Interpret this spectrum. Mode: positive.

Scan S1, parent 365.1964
strong (>30%): 97.0286 [C5H5O2+] 263.1281 [C15H19O4+ (loss of C5H10O2)] 365.1965 [precursor]
medium (5-30%): 129.0547 [C6H9O3+] 157.1014 [C12H13+] 199.1120 [C14H15O+ (loss of C6H14O5)] 245.1173 [C15H17O3+ (loss of C5H12O3)] 315.1595 [C19H23O4+ (loss of CH6O2)] 333.1339 333.1705 [C19H25O5+ (loss of CH4O)]
What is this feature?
The ion is C20H29O6+. Confidence 0.99. Eluted at 7.6 min.

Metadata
Source given for the study: Ocean Environmental Samples
MS platform: Q Exactive
Sample metadata: method: Q Exactive
Dataset: 220420 EcoHABMBARI0421 EnvMetabOrbi
Keywords: Ocean
